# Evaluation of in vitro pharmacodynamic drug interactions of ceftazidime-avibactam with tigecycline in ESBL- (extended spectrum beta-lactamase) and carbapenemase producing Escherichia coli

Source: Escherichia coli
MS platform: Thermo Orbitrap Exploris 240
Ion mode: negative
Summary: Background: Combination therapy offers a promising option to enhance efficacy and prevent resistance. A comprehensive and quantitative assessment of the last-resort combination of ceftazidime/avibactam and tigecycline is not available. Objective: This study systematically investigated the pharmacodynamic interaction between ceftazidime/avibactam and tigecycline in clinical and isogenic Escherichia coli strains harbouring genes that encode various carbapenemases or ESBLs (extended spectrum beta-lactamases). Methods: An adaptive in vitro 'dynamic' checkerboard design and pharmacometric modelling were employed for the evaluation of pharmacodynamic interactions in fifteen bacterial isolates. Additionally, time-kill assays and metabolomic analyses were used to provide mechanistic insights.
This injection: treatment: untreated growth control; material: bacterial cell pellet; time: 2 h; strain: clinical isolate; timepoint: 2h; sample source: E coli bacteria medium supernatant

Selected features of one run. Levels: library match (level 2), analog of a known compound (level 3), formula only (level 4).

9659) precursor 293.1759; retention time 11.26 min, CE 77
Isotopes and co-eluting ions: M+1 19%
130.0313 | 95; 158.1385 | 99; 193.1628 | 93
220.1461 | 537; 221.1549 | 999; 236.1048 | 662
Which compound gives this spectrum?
Likely formula C17H26O4 ([M-H]-, ion C17H25O4-).
Assigned peaks: 236.1048: C13H16O4-• | 221.1549: C14H21O2- (C3H4O2 lost) | 220.1461: C14H20O2-•
Ranked candidates for C17H26O4 [M-H]-: CC(C)(C)C1=CC(O)(CCC(=O)O)C=C(C(C)(C)C)C1=O: 0.36 | CCOC(=O)C1=CC(O)(C(C)(C)C)C(=O)C(C(C)(C)C)=C1: 0.04 | (3,5-ditert-butyl-4-hydroxyphenyl) 3-hydroxypropanoate, CC(C)(C)c1cc(OC(=O)CCO)cc(C(C)(C)C)c1O: 0.04 | other: 0.56

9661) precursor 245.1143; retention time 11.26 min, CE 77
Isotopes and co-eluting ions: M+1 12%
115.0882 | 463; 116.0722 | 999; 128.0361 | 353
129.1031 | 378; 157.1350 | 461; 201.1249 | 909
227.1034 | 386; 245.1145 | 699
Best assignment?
C10H18N2O5, seen as [M-H]-. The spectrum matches Val-Glu, CC(C)C(N)C(=O)NC(CCC(=O)O)C(=O)O (MSI level 2). Stereochemistry is not determined.
Assigned peaks: 245.1145: C10H17N2O5- precursor | 227.1034: C10H15N2O4- (H2O lost) | 201.1249: C9H17N2O3- (CO2 lost) | 157.1350: C8H17N2O- (C2O4 lost) | 128.0361: C5H6NO3- | 116.0722: C5H10NO2- | 115.0882: C5H11N2O-

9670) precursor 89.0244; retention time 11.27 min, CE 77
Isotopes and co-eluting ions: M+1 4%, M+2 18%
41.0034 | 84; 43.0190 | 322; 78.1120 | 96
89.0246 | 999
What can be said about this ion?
Composition C3H5O3-; not identified further.
Assigned peaks: 89.0246: C3H5O3- precursor | 43.0190: C2H3O- (CH2O2 lost) | 41.0034: C2HO- (CH4O2 lost)

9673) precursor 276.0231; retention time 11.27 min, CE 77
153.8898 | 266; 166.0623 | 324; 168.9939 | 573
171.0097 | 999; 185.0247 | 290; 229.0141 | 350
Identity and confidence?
No confident match or formula.

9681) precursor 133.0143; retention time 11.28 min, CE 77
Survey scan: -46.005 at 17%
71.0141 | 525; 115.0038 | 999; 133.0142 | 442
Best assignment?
Composition C4H5O5-; not identified further.
Assigned peaks: 133.0142: C4H5O5- precursor | 115.0038: C4H3O4- (H2O lost) | 71.0141: C3H3O2- (CH2O3 lost)

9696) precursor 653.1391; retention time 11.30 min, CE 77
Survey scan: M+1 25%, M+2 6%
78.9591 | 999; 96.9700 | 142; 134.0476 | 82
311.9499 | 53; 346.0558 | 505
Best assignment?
Unassigned.

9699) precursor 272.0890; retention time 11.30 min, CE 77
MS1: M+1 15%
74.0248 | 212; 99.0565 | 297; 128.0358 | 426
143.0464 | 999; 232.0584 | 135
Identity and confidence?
Composition C10H14N3O6-; not identified further.
Assigned peaks: 232.0584: C7H10N3O6- (C3H4 lost) | 143.0464: C5H7N2O3- | 128.0358: C5H6NO3- | 99.0565: C4H7N2O- | 74.0248: C2H4NO2-

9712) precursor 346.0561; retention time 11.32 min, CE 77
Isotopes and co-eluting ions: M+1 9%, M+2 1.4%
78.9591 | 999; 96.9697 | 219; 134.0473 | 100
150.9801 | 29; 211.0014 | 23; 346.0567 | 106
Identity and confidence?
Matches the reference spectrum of adenosine 5'-monophosphate. Formula C10H14N5O7P, ion [M-H]-, structure Nc1ncnc2c1ncn2C1OC(COP(=O)(O)O)C(O)C1O. The isomer 3'-AMP (Nc1ncnc2c1ncn2C1OC(CO)C(OP(=O)(O)O)C1O) fits about as well. May be an in-source fragment of 9696.
Assigned peaks: 346.0567: C10H13N5O7P- precursor | 211.0014: C5H8O7P- | 150.9801: C3H4O5P- | 134.0473: C5H4N5- | 96.9697: H2O4P- | 78.9591: O3P-
